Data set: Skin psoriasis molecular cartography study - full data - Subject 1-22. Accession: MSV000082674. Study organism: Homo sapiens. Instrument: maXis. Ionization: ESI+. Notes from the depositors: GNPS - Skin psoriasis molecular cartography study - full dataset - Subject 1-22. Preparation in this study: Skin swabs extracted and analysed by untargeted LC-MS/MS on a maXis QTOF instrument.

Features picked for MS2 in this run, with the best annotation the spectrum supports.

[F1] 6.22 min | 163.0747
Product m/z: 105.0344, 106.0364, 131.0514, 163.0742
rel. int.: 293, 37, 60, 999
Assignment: Composition C10H11O2+; not identified further. Possibly formed in the source. Confidence 1.00.
Peaks: m/z 163.0742 C10H11O2+ precursor; m/z 105.0344 C7H5O+

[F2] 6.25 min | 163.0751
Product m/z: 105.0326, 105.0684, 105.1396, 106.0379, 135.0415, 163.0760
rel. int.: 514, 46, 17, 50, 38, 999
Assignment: Composition C10H11O2+; not identified further. Possibly formed in the source. Confidence 1.00.
Peaks: m/z 163.0760 C10H11O2+ precursor; m/z 105.0684 C8H9+; m/z 105.0326 C7H5O+

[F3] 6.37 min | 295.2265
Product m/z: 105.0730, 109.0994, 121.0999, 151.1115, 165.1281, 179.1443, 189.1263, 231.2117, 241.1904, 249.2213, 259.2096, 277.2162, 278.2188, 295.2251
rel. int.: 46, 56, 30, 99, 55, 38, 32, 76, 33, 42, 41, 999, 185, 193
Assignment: Ion C18H31O3+, likely [M+H]+ of C18H30O3; structure open. Confidence 0.93.
Peaks: m/z 295.2251 C18H31O3+ precursor; m/z 277.2162 C18H29O2+; m/z 249.2213 C17H29O+; m/z 231.2117 C17H27+; m/z 165.1281 C11H17O+; m/z 151.1115 C10H15O+

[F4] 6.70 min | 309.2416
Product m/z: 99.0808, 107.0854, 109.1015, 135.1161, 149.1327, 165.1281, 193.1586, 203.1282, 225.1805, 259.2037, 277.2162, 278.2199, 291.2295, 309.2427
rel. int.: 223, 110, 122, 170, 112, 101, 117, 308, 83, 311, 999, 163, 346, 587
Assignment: Composition C19H33O3+; not identified further. Class: Fatty Acyls. Confidence 0.98.
Peaks: m/z 309.2427 C19H33O3+ precursor; m/z 291.2295 C19H31O2+; m/z 277.2162 C18H29O2+; m/z 259.2037 C18H27O+; m/z 193.1586 C13H21O+; m/z 165.1281 C11H17O+; m/z 149.1327 C11H17+; m/z 135.1161 C10H15+; m/z 109.1015 C8H13+; m/z 107.0854 C8H11+; m/z 99.0808 C6H11O+

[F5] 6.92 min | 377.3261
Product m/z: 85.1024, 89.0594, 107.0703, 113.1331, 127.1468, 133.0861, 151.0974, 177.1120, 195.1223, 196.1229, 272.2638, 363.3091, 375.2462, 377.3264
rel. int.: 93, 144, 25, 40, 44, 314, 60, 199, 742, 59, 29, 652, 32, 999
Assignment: Ion C21H45O5+, likely [M+H]+ of C21H44O5; structure open. Class: Organooxygen compounds. Confidence 0.95.
Peaks: m/z 377.3264 C21H45O5+ precursor; m/z 363.3091 C20H43O5+; m/z 195.1223 C8H19O5+; m/z 151.0974 C6H15O4+; m/z 127.1468 C9H19+; m/z 113.1331 C8H17+
Ranked candidates for C21H44O5 [M+H]+: 2-[2-[2-(2-tridecoxyethoxy)ethoxy]ethoxy]ethanol, CCCCCCCCCCCCCOCCOCCOCCOCCO, p=0.30; none of these, p=0.70

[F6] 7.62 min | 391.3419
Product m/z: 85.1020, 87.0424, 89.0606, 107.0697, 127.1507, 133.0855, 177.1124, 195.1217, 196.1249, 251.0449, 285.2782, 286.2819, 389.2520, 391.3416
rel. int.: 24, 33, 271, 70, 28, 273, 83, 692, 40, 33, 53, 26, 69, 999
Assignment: Ion C22H47O5+, likely [M+H]+ of C22H46O5; structure open. Class: Organooxygen compounds. Confidence 0.97.
Peaks: m/z 391.3416 C22H47O5+ precursor; m/z 285.2782 C18H37O2+; m/z 195.1217 C8H19O5+; m/z 107.0697 C4H11O3+
Ranked candidates for C22H46O5 [M+H]+: 2-[2-[2-(2-tetradecoxyethoxy)ethoxy]ethoxy]ethanol, CCCCCCCCCCCCCCOCCOCCOCCOCCO, p=0.48; none of these, p=0.52

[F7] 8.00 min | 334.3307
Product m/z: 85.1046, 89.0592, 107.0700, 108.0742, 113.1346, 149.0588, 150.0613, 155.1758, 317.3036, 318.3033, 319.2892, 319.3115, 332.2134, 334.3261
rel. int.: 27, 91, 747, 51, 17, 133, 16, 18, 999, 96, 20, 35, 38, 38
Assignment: Ion C19H44NO3+, likely [M+NH4]+ of C19H40O3; structure open. Confidence 0.94.
Peaks: m/z 317.3036 C19H41O3+; m/z 107.0700 C4H11O3+
Ranked candidates for C19H40O3 [M+NH4]+: 2-(2-pentadecoxyethoxy)ethanol, CCCCCCCCCCCCCCCOCCOCCO, p=0.30; CC(C)CCCCCCCCCCCCOCCOCCO (in silico), p=0.03; none of these, p=0.67

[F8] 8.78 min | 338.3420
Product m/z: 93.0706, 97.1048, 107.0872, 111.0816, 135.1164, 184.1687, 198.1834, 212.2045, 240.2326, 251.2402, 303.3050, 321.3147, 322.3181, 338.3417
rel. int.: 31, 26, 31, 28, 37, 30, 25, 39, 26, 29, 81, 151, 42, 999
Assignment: [M+H]+ of FA 22:1 amide, C22H43NO. Confidence 0.92.
Peaks: m/z 338.3417 C22H44NO+ precursor; m/z 321.3147 C22H41O+; m/z 303.3050 C22H39+; m/z 240.2326 C15H30NO+; m/z 198.1834 C12H24NO+; m/z 184.1687 C11H22NO+; m/z 135.1164 C10H15+; m/z 93.0706 C7H9+
